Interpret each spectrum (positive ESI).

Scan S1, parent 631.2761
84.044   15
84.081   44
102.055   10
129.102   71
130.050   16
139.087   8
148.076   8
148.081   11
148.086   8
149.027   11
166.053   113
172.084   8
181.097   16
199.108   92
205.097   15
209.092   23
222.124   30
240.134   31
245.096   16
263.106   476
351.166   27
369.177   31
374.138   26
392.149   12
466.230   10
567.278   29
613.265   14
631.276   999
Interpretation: C26H43N6O10S+; most likely C26H42N6O10S as [M+H]+. No structure assigned. RT 119 s.
Candidates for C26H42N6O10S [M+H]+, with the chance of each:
- CS(=O)CCC(NC(=O)C1CCCN1C(=O)C(CCC(=O)O)NC(=O)C(CCCCN)NC(=O)C1CCC(=O)N1)C(=O)O (in silico), p=21%
- not listed, p=79%
Peaks:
- 84.081 C5H10N+
- 129.102 C6H13N2O+
- 166.053 C5H12NO3S+
- 199.108 C9H15N2O3+
- 209.092 C10H13N2O3+
- 222.124 C11H16N3O2+
- 240.134 C11H18N3O3+
- 351.166 C16H23N4O5+
- 369.177 C16H25N4O6+
- 567.278 C25H39N6O9+ loss of CH4OS
- 631.276 precursor

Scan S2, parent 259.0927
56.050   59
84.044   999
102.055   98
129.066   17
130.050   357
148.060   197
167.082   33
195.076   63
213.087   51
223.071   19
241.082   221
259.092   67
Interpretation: Ion formula C10H15N2O6+; adduct and structure open. RT 120 s.
Peaks:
- 56.050 C3H6N+
- 84.044 C4H6NO+ loss of C6H9NO5
- 102.055 C4H8NO2+ loss of C6H7NO4
- 130.050 C5H8NO3+ loss of C5H7NO3
- 195.076 C9H11N2O3+ loss of CH2O2 + H2O
- 213.087 C9H13N2O4+ loss of CH2O2
- 241.082 C10H13N2O5+ loss of H2O
- 259.092 precursor

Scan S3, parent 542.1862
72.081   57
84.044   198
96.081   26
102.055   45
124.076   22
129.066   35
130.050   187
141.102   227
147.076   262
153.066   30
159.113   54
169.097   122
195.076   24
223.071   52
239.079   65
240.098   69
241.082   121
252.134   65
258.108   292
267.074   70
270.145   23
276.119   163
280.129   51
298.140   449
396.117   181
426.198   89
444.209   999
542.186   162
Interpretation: C18H33N5O12P+; most likely C18H32N5O12P as [M+H]+. No structure assigned. Class: Polypeptides. RT 120 s.
Peaks:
- 72.081 C4H10N+
- 84.044 C4H6NO+
- 102.055 C4H8NO2+
- 130.050 C5H8NO3+
- 141.102 C7H13N2O+
- 147.076 C5H11N2O3+
- 159.113 C7H15N2O2+
- 169.097 C8H13N2O2+
- 223.071 C10H11N2O4+
- 239.079 C7H16N2O5P+
- 240.098 C10H14N3O4+
- 241.082 C10H13N2O5+
- 252.134 C12H18N3O3+
- 258.108 C10H16N3O5+
- 267.074 C8H16N2O6P+
- 276.119 C10H18N3O6+
- 280.129 C13H18N3O4+
- 298.140 C13H20N3O5+
- 396.117 C13H23N3O9P+ loss of C5H10N2O3
- 444.209 C18H30N5O8+ loss of H3PO4
- 542.186 precursor

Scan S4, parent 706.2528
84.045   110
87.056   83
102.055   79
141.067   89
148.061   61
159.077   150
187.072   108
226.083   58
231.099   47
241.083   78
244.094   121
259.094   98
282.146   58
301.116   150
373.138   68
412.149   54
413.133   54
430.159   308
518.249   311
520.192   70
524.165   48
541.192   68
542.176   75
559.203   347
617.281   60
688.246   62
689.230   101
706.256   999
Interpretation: C26H40N7O16+; most likely C26H39N7O16 as [M+H]+. No structure assigned. Class: Polypeptides. RT 120 s.
Peaks:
- 84.045 C4H6NO+
- 87.056 C3H7N2O+
- 102.055 C4H8NO2+
- 141.067 C6H9N2O2+
- 159.077 C6H11N2O3+
- 187.072 C8H7N6+
- 226.083 C10H8N7+
- 231.099 C10H11N6O+
- 241.083 C11H9N6O+
- 244.094 C10H10N7O+
- 259.094 C11H11N6O2+
- 282.146 C14H16N7+
- 413.133 C18H23NO10+•
- 518.249 C24H34N6O7+•
- 520.192 C24H30N3O10+ loss of C2H10N4O6
- 524.165 C24H24N6O8+•
- 542.176 C24H26N6O9+•
- 706.256 precursor

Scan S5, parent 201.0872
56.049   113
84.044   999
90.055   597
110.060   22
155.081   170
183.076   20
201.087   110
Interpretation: Ion formula C8H13N2O4+; adduct and structure open. Class: Carboxylic acids and derivatives. RT 121 s.
Peaks:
- 56.049 C3H6N+ loss of C5H7NO4
- 84.044 C4H6NO+ loss of C4H7NO3
- 90.055 C3H8NO2+ loss of C5H5NO2
- 155.081 C7H11N2O2+ loss of CH2O2
- 201.087 precursor

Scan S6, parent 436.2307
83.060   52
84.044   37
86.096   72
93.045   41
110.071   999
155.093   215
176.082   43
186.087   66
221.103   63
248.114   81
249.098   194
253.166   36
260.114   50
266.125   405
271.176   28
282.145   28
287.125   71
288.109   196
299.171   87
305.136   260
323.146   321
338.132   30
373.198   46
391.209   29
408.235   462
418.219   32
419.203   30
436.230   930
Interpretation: C19H30N7O5+; most likely C19H29N7O5 as [M+H]+. No structure assigned. RT 121 s.
Peaks:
- 83.060 C4H7N2+
- 86.096 C5H12N+
- 93.045 C5H5N2+
- 110.071 C5H8N3+
- 155.093 C6H11N4O+
- 176.082 C9H10N3O+
- 186.087 C7H12N3O3+
- 221.103 C10H13N4O2+
- 248.114 C11H14N5O2+ loss of C8H16N2O3
- 249.098 C11H13N4O3+ loss of C8H17N3O2
- 260.114 C12H14N5O2+ loss of C7H16N2O3
- 266.125 C11H16N5O3+ loss of C8H14N2O2
- 287.125 C13H15N6O2+ loss of C6H15NO3
- 288.109 C13H14N5O3+ loss of C6H16N2O2
- 299.171 C13H23N4O4+ loss of C6H7N3O
- 305.136 C13H17N6O3+ loss of C6H13NO2
- 323.146 C13H19N6O4+ loss of C6H11NO
- 373.198 C18H25N6O3+ loss of CH5NO2
- 408.235 C18H30N7O4+ loss of CO
- 436.230 precursor

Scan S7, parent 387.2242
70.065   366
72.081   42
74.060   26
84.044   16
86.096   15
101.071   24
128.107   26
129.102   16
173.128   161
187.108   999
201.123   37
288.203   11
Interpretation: C17H31N4O6+; most likely C17H30N4O6 as [M+H]+. No structure assigned. RT 121 s.
Candidates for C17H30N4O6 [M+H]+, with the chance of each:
- CC(NC(=O)C1CCCN1C(=O)C(NC(=O)C(N)C(C)O)C(C)C)C(=O)O (in silico), p=21%
- not listed, p=79%
Peaks:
- 70.065 C4H8N+
- 72.081 C4H10N+
- 173.128 C8H17N2O2+
- 187.108 C8H15N2O3+

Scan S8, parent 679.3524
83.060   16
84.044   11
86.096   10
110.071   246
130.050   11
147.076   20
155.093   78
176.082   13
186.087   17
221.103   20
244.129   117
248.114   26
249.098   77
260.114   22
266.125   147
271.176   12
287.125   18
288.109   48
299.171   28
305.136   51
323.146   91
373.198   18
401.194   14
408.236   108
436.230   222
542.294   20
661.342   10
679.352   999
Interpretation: C29H47N10O9+; most likely C29H46N10O9 as [M+H]+. No structure assigned. Class: Polypeptides. RT 122 s.
Candidates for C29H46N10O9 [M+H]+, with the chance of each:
- CC(C)CC(NC(=O)CNC(=O)C(CCC(N)=O)NC(=O)C(N)Cc1cnc[nH]1)C(=O)N1CCCC1C(=O)NC(CCC(N)=O)C(=O)O, p=46%
- CCC(C)C(NC(=O)CNC(=O)C(CCC(N)=O)NC(=O)C(N)Cc1cnc[nH]1)C(=O)N1CCCC1C(=O)NC(CCC(N)=O)C(=O)O (in silico), p=5%
- not listed, p=49%
Peaks:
- 83.060 C4H7N2+
- 84.044 C4H6NO+
- 86.096 C5H12N+
- 110.071 C5H8N3+
- 130.050 C5H8NO3+
- 147.076 C5H11N2O3+
- 155.093 C6H11N4O+
- 176.082 C9H10N3O+
- 186.087 C7H12N3O3+
- 221.103 C10H13N4O2+
- 244.129 C10H18N3O4+
- 248.114 C11H14N5O2+
- 249.098 C11H13N4O3+
- 260.114 C12H14N5O2+
- 266.125 C11H16N5O3+
- 271.176 C12H23N4O3+
- 287.125 C13H15N6O2+
- 288.109 C13H14N5O3+
- 299.171 C13H23N4O4+
- 305.136 C13H17N6O3+
- 323.146 C13H19N6O4+
- 373.198 C18H25N6O3+
- 401.194 C19H25N6O4+
- 408.236 C18H30N7O4+
- 436.230 C19H30N7O5+
- 542.294 C23H40N7O8+ loss of C6H7N3O
- 679.352 precursor

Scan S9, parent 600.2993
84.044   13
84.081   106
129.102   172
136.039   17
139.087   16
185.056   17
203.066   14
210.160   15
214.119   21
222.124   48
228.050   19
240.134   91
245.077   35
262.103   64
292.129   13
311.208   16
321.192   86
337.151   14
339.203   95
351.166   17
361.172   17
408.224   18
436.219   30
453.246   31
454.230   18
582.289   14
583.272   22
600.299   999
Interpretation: C25H42N7O10+; most likely C25H41N7O10 as [M+H]+. No structure assigned. Class: Peptidomimetics. RT 123 s.
Candidates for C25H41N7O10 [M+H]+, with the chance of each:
- CC(C)C(NC(=O)C(CCCCN)NC(=O)C1CCC(=O)N1)C(=O)NC(CC(N)=O)C(=O)NC(CCC(=O)O)C(=O)O (in silico), p=13%
- not listed, p=87%
Peaks:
- 84.044 C4H6NO+
- 84.081 C5H10N+
- 129.102 C6H13N2O+
- 136.039 C7H6NO2+
- 139.087 C7H11N2O+
- 185.056 C7H9N2O4+
- 203.066 C7H11N2O5+
- 210.160 C11H20N3O+
- 214.119 C9H16N3O3+
- 222.124 C11H16N3O2+
- 228.050 C9H10NO6+
- 240.134 C11H18N3O3+
- 245.077 C9H13N2O6+
- 262.103 C9H16N3O6+
- 292.129 C14H18N3O4+
- 311.208 C15H27N4O3+
- 321.192 C16H25N4O3+
- 337.151 C15H21N4O5+
- 339.203 C16H27N4O4+
- 351.166 C16H23N4O5+
- 361.172 C14H25N4O7+
- 408.224 C19H30N5O5+ loss of C6H12N2O5
- 436.219 C20H30N5O6+ loss of C5H12N2O4
- 453.246 C20H33N6O6+ loss of C5H9NO4
- 454.230 C20H32N5O7+ loss of C5H10N2O3
- 582.289 C25H40N7O9+ loss of H2O
- 583.272 C25H39N6O10+ loss of NH3
- 600.299 precursor

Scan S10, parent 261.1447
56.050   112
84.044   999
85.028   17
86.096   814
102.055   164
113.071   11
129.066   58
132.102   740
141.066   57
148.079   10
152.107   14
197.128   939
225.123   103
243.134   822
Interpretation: C11H21N2O5+; most likely C11H20N2O5 as [M+H]+. No structure assigned. Class: Carboxylic acids and derivatives. RT 123 s.
Candidates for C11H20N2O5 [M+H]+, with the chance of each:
- glutamylisoleucine, CCC(C)C(NC(=O)C(N)CCC(=O)O)C(=O)O, p=43%
- Glu-Leu, CC(C)CC(NC(=O)C(N)CCC(=O)O)C(=O)O, p=3%
- gamma-Glu-Ile, CCC(C)C(NC(=O)CCC(N)C(=O)O)C(=O)O, p=3%
- not listed, p=51%
Peaks:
- 56.050 C3H6N+
- 84.044 C4H6NO+ loss of C7H15NO4
- 86.096 C5H12N+ loss of C6H9NO5
- 102.055 C4H8NO2+ loss of C7H13NO3
- 129.066 C5H9N2O2+ loss of C6H12O3
- 132.102 C6H14NO2+ loss of C5H7NO3
- 141.066 C6H9N2O2+ loss of C5H12O3
- 197.128 C10H17N2O2+ loss of CH2O2 + H2O
- 225.123 C11H17N2O3+ loss of 2 H2O
- 243.134 C11H19N2O4+ loss of H2O

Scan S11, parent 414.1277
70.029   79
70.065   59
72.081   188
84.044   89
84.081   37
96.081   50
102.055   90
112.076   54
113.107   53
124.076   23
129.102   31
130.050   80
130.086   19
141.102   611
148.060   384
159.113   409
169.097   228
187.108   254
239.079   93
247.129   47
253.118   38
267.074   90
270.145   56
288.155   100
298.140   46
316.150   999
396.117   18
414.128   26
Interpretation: C13H25N3O10P+; most likely C13H24N3O10P as [M+H]+. No structure assigned. RT 125 s.
Candidates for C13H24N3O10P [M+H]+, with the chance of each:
- CC(C)C(NC(=O)C(N)COP(=O)(O)O)C(=O)NC(CCC(=O)O)C(=O)O (in silico), p=21%
- not listed, p=79%
Peaks:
- 70.029 C3H4NO+
- 70.065 C4H8N+
- 72.081 C4H10N+
- 84.044 C4H6NO+
- 96.081 C6H10N+
- 102.055 C4H8NO2+
- 112.076 C6H10NO+
- 113.107 C6H13N2+
- 130.050 C5H8NO3+
- 141.102 C7H13N2O+
- 159.113 C7H15N2O2+
- 169.097 C8H13N2O2+
- 187.108 C8H15N2O3+
- 239.079 C7H16N2O5P+ loss of C6H9NO5
- 247.129 C10H19N2O5+ loss of C3H6NO5P
- 267.074 C8H16N2O6P+ loss of C5H9NO4
- 270.145 C12H20N3O4+ loss of CH5O6P
- 288.155 C12H22N3O5+ loss of CH3O5P
- 316.150 C13H22N3O6+ loss of H3PO4
- 414.128 precursor

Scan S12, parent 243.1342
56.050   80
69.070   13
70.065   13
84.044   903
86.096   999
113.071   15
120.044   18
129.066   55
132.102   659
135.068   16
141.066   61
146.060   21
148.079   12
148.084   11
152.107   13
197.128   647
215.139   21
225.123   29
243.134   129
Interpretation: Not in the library, but it fragments like Pyroglutamylvaline (CC(C)C(NC(=O)C1CCC(=O)N1)C(=O)O) offset by +14.0157 = +CH2. 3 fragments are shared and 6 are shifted. Formula C11H18N2O4, [M+H]+. Suggests one more CH2 (methylated form or homolog). The link is tentative. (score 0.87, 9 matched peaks) May be an in-source fragment of S10. RT 125 s.
Peaks:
- 56.050 C3H6N+ loss of C8H13NO4
- 69.070 C5H9+ loss of C6H10N2O4
- 70.065 C4H8N+ loss of C7H11NO4
- 84.044 C4H6NO+ loss of C7H13NO3
- 86.096 C5H12N+ loss of C6H7NO4
- 129.066 C5H9N2O2+ loss of C6H10O2
- 132.102 C6H14NO2+ loss of C5H5NO2
- 152.107 C9H14NO+ loss of C2H5NO3
- 197.128 C10H17N2O2+ loss of CH2O2
- 225.123 C11H17N2O3+ loss of H2O
- 243.134 precursor

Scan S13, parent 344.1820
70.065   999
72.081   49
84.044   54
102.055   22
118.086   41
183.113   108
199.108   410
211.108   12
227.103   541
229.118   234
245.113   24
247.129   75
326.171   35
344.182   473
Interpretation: Ion formula C15H26N3O6+; adduct and structure open. Class: Carboxylic acids and derivatives. RT 125 s.
Peaks:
- 70.065 C4H8N+
- 72.081 C4H10N+
- 84.044 C4H6NO+
- 118.086 C5H12NO2+
- 183.113 C9H15N2O2+ loss of C6H11NO4
- 199.108 C9H15N2O3+ loss of C6H11NO3
- 227.103 C10H15N2O4+ loss of C5H11NO2
- 229.118 C10H17N2O4+ loss of C5H9NO2
- 247.129 C10H19N2O5+ loss of C5H7NO
- 344.182 precursor

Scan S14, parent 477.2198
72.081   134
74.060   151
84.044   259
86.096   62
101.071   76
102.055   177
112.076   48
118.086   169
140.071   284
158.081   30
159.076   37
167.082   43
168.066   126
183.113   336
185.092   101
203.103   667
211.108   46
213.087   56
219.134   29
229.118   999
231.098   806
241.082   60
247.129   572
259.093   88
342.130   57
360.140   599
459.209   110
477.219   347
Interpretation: C19H33N4O10+; most likely C19H32N4O10 as [M+H]+. No structure assigned. Class: Polypeptides. RT 127 s.
Candidates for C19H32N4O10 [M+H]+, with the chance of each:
- CC(C)C(NC(=O)C(CCC(=O)O)NC(=O)C(CCC(=O)O)NC(=O)C(N)C(C)O)C(=O)O (in silico), p=16%
- not listed, p=84%
Peaks:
- 72.081 C4H10N+
- 74.060 C3H8NO+
- 84.044 C4H6NO+
- 86.096 C5H12N+
- 101.071 C4H9N2O+
- 102.055 C4H8NO2+
- 112.076 C6H10NO+
- 118.086 C5H12NO2+
- 140.071 C7H10NO2+
- 167.082 C8H11N2O2+
- 168.066 C8H10NO3+
- 183.113 C9H15N2O2+
- 185.092 C8H13N2O3+
- 203.103 C8H15N2O4+
- 211.108 C10H15N2O3+
- 213.087 C9H13N2O4+
- 229.118 C10H17N2O4+
- 231.098 C9H15N2O5+
- 241.082 C10H13N2O5+
- 247.129 C10H19N2O5+
- 259.093 C10H15N2O6+
- 342.130 C14H20N3O7+ loss of C5H13NO3
- 360.140 C14H22N3O8+ loss of C5H11NO2
- 459.209 C19H31N4O9+ loss of H2O
- 477.219 precursor

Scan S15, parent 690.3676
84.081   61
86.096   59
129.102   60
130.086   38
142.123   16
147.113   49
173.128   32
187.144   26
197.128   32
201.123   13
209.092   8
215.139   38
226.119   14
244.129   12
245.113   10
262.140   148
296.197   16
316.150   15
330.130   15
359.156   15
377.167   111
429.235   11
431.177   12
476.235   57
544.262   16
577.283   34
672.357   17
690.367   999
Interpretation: C29H52N7O12+; most likely C29H51N7O12 as [M+H]+. No structure assigned. RT 127 s.
Peaks:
- 84.081 C5H10N+
- 86.096 C5H12N+
- 129.102 C6H13N2O+
- 130.086 C6H12NO2+
- 142.123 C8H16NO+
- 147.113 C6H15N2O2+
- 173.128 C8H17N2O2+
- 187.144 C9H19N2O2+
- 197.128 C10H17N2O2+
- 201.123 C9H17N2O3+
- 209.092 C10H13N2O3+
- 215.139 C10H19N2O3+
- 226.119 C10H16N3O3+
- 244.129 C10H18N3O4+
- 245.113 C10H17N2O5+
- 262.140 C10H20N3O5+
- 296.197 C15H26N3O3+
- 316.150 C13H22N3O6+
- 330.130 C13H20N3O7+
- 359.156 C14H23N4O7+
- 377.167 C14H25N4O8+
- 429.235 C19H33N4O7+
- 431.177 C17H27N4O9+
- 476.235 C19H34N5O9+
- 544.262 C23H38N5O10+ loss of C6H14N2O2
- 577.283 C23H41N6O11+ loss of C6H11NO
- 672.357 C29H50N7O11+ loss of H2O
- 690.367 precursor

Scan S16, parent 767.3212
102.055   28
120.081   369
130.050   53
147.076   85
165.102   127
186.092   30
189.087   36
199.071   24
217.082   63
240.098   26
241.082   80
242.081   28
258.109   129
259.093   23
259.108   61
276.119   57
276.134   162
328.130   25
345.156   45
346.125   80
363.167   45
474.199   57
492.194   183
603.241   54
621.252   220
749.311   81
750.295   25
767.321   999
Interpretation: C32H47N8O14+; most likely C32H46N8O14 as [M+H]+. No structure assigned. Class: Polypeptides. RT 129 s.
Candidates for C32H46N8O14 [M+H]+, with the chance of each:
- NC(=O)CCC(NC(=O)C(CCC(=O)O)NC(=O)C(CCC(=O)O)NC(=O)C(CO)NC(=O)C(CCC(N)=O)NC(=O)C(N)Cc1ccccc1)C(=O)O, p=48%
- not listed, p=52%
Peaks:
- 102.055 C4H8NO2+
- 120.081 C8H10N+
- 130.050 C5H8NO3+
- 147.076 C5H11N2O3+
- 165.102 C9H13N2O+
- 186.092 C12H12NO+
- 189.087 C7H13N2O4+
- 199.071 C8H11N2O4+
- 217.082 C8H13N2O5+
- 240.098 C10H14N3O4+
- 241.082 C10H13N2O5+
- 242.081 C14H12NO3+
- 258.109 C10H16N3O5+
- 259.093 C10H15N2O6+
- 259.108 C14H15N2O3+
- 276.119 C10H18N3O6+
- 276.134 C14H18N3O3+
- 474.199 C22H28N5O7+
- 492.194 C18H30N5O11+
- 621.252 C27H37N6O11+ loss of C5H10N2O3
- 749.311 C32H45N8O13+ loss of H2O
- 750.295 C32H44N7O14+ loss of NH3
- 767.321 precursor

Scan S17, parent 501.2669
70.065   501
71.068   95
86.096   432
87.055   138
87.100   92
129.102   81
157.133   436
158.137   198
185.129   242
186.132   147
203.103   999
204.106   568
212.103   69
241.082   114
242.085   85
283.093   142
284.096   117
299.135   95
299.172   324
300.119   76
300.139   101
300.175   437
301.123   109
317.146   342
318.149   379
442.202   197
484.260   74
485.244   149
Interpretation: C21H37N6O8+; most likely C21H36N6O8 as [M+H]+. No structure assigned. Class: Polypeptides. RT 132 s.
Peaks:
- 70.065 C4H8N+
- 86.096 C5H12N+
- 87.055 C3H7N2O+
- 129.102 C6H13N2O+
- 157.133 C8H17N2O+
- 185.129 C9H17N2O2+
- 203.103 C8H15N2O4+
- 212.103 C9H14N3O3+
- 241.082 C10H13N2O5+
- 283.093 C12H15N2O6+
- 299.135 C12H19N4O5+
- 299.172 C13H23N4O4+
- 300.119 C12H18N3O6+
- 317.146 C12H21N4O6+ loss of C9H16N2O2

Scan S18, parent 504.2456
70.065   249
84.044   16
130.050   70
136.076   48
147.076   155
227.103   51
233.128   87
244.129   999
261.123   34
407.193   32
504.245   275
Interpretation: C24H34N5O7+; most likely C24H33N5O7 as [M+H]+. No structure assigned. Class: Polypeptides. RT 132 s.
Candidates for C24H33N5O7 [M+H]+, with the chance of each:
- NC(=O)CCC(NC(=O)C1CCCN1C(=O)C(Cc1ccc(O)cc1)NC(=O)C1CCCN1)C(=O)O (in silico), p=23%
- not listed, p=77%
Peaks:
- 70.065 C4H8N+
- 130.050 C5H8NO3+
- 136.076 C8H10NO+
- 147.076 C5H11N2O3+
- 227.103 C10H15N2O4+
- 233.128 C13H17N2O2+
- 244.129 C10H18N3O4+
- 504.245 precursor

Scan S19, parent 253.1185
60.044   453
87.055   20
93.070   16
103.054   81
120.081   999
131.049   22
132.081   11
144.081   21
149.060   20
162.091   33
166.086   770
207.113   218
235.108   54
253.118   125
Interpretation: Level 3: C12H16N2O4 | [M+H]+ | Ser-phe or isomer | NC(CO)C(=O)NC(Cc1ccccc1)C(=O)O. Belongs to Organic acids and derivatives / Carboxylic acids and derivatives. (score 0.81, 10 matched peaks). RT 132 s.
Peaks:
- 60.044 C2H6NO+ loss of C10H11NO3
- 87.055 C3H7N2O+ loss of C9H10O3
- 120.081 C8H10N+ loss of C4H7NO4
- 131.049 C9H7O+ loss of C3H10N2O3
- 144.081 C10H10N+ loss of C2H7NO4
- 149.060 C9H9O2+ loss of C3H8N2O2
- 162.091 C10H12NO+ loss of C2H5NO3
- 166.086 C9H12NO2+ loss of C3H5NO2
- 207.113 C11H15N2O2+ loss of CH2O2
- 235.108 C12H15N2O3+ loss of H2O
- 253.118 precursor

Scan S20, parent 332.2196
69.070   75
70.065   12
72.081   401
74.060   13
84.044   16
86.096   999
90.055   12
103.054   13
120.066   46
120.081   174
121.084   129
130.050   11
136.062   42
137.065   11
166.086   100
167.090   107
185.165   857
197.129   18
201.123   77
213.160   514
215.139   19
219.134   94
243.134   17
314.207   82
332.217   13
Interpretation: C15H30N3O5+; most likely C15H29N3O5 as [M+H]+. No structure assigned. RT 133 s.
Candidates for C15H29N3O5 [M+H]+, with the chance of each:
- Leu-Val-Thr, CC(C)CC(N)C(=O)NC(C(=O)NC(C(=O)O)C(C)O)C(C)C, p=9%
- Val-Leu-Thr, CC(C)CC(NC(=O)C(N)C(C)C)C(=O)NC(C(=O)O)C(C)O, p=5%
- Ile-Val-Thr, CCC(C)C(N)C(=O)NC(C(=O)NC(C(=O)O)C(C)O)C(C)C, p=4%
- not listed, p=82%
Peaks:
- 69.070 C5H9+
- 72.081 C4H10N+
- 86.096 C5H12N+
- 120.066 C4H10NO3+
- 120.081 C8H10N+
- 166.086 C9H12NO2+ loss of C6H18N2O3
- 185.165 C10H21N2O+ loss of C5H9NO4
- 201.123 C9H17N2O3+ loss of C6H13NO2
- 213.160 C11H21N2O2+ loss of C4H9NO3
- 219.134 C9H19N2O4+ loss of C6H11NO
- 314.207 C15H28N3O4+ loss of H2O
- 332.217 precursor

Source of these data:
MS platform: Orbitrap Fusion Lumos
Preparation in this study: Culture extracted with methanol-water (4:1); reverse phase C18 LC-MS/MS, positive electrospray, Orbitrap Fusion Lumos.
Run type: medium control
Strain: BL21(DE3)
Method: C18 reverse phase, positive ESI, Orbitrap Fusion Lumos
Genotype: expressing Bifidobacterium bile salt hydrolase
Bile acid set: conjugated (TG)
Extract: methanol-water (4:1)
Material: bacterial culture
Dataset: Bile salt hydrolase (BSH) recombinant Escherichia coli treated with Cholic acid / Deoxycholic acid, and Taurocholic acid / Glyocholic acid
